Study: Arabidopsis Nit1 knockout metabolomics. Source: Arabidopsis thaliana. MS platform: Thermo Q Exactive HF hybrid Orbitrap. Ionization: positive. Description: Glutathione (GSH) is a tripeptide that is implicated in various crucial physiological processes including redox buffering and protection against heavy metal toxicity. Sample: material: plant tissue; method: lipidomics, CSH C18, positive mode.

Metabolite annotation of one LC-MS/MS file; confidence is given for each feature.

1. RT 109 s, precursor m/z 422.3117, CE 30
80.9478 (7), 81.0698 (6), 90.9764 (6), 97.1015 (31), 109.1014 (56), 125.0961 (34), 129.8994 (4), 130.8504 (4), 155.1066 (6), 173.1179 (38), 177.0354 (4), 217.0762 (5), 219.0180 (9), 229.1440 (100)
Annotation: Best ion formula, uncertain: C21H44NO7+. This ion alone may not settle the call. Confidence 0.71.

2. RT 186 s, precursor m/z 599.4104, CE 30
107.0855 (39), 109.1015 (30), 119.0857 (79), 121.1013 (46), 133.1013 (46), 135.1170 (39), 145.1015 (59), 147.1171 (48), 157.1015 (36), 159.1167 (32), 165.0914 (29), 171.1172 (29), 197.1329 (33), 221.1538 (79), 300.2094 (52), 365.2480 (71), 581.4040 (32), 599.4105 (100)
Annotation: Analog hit: Antheraxanthin | CC(C=CC=C(C)C=CC1=C(C)CC(O)CC1(C)C)=CC=CC=C(C)C=CC=C(C)C=CC12OC1(C)CC(O)CC2(C)C | [M+H]+ | delta +13.9793 | +O -H2. Ion C40H55O4+, neutral C40H54O4. Treat the relationship as a lead only.

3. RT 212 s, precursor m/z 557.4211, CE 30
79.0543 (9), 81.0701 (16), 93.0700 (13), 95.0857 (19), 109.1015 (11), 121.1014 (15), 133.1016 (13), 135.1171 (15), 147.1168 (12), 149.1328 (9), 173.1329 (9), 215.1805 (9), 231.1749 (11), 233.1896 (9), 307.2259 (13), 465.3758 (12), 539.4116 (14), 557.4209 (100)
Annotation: Composition C35H57O5+; not identified further. Confidence 0.98.

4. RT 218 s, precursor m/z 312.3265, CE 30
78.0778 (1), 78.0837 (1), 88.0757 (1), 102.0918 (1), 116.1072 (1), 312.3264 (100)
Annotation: C20H42NO+; most likely C20H41NO as [M+H]+. No structure assigned. Confidence 0.94.

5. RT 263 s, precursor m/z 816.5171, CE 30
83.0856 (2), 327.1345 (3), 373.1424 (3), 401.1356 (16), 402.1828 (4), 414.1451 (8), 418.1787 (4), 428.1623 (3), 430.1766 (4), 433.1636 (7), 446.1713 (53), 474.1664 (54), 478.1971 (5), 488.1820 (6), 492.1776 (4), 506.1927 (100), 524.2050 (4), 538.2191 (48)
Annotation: No annotation.

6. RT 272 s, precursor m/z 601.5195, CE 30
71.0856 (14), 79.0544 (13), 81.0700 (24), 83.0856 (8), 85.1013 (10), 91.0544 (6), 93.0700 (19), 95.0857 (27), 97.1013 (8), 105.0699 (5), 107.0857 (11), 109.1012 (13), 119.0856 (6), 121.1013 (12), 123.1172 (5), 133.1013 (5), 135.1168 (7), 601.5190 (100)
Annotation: C39H69O4+; most likely C39H70O5 as [M+H-H2O]+. No structure assigned. Class: Glycerolipids. Confidence 0.91.

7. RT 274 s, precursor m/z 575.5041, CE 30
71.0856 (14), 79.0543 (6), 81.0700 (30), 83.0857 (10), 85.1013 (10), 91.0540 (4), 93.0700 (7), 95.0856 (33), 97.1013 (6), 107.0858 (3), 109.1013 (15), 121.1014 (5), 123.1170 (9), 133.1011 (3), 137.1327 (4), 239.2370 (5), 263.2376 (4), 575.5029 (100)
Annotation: Unknown.

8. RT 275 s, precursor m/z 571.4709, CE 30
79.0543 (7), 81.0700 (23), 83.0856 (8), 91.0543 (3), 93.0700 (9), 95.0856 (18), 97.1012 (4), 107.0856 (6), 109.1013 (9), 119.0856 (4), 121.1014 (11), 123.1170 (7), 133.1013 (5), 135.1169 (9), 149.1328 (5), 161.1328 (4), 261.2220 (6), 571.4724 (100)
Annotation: Composition C35H64NaO4+; not identified further. This ion alone may not settle the call. Confidence 0.96.

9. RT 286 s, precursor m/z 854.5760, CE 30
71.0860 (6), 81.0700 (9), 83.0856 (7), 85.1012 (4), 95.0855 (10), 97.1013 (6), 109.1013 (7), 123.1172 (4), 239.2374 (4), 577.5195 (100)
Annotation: PI 34:1, C43H81O13P, [M+NH4]+; phosphatidylinositol by its class-specific fragments.

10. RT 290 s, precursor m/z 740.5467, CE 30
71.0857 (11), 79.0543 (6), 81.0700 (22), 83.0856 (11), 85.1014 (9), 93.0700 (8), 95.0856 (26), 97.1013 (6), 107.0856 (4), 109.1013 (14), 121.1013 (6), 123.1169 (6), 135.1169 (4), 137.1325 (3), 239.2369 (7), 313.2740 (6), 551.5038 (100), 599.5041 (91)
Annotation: The ion is best explained as C38H79NO10P+.

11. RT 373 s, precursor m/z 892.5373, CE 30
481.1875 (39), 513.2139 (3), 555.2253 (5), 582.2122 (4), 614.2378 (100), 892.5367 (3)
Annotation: Not annotated.

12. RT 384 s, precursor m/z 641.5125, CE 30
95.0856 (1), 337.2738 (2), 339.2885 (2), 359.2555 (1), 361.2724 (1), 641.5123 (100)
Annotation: C39H70NaO5+; most likely C39H70O5 as [M+Na]+. No structure assigned. Class: Glycerolipids. Confidence 0.97.

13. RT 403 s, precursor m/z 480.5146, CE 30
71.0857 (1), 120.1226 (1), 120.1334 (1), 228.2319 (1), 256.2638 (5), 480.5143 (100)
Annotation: Composition C32H66NO+; not identified further. Class: Fatty Acyls. Confidence 0.98.

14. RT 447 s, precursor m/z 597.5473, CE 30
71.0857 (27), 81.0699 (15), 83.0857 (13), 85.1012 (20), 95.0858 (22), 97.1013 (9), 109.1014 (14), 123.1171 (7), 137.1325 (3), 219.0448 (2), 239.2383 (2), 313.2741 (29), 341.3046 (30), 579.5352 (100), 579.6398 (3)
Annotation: Best ion formula, uncertain: C37H73O5+.

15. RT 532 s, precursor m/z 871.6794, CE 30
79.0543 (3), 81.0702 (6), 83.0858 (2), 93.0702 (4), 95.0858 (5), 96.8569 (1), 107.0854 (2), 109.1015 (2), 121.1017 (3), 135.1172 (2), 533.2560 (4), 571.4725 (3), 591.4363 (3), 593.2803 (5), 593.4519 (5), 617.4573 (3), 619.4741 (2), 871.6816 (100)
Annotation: Best ion formula, uncertain: C55H92NaO6+.

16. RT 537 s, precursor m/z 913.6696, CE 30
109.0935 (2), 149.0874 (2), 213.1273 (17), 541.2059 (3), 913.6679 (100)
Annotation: Best ion formula, uncertain: C57H94KO6+.

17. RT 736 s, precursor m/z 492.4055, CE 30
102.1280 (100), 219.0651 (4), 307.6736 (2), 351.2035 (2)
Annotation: Best ion formula, uncertain: C30H54NO4+. Confidence 0.71.
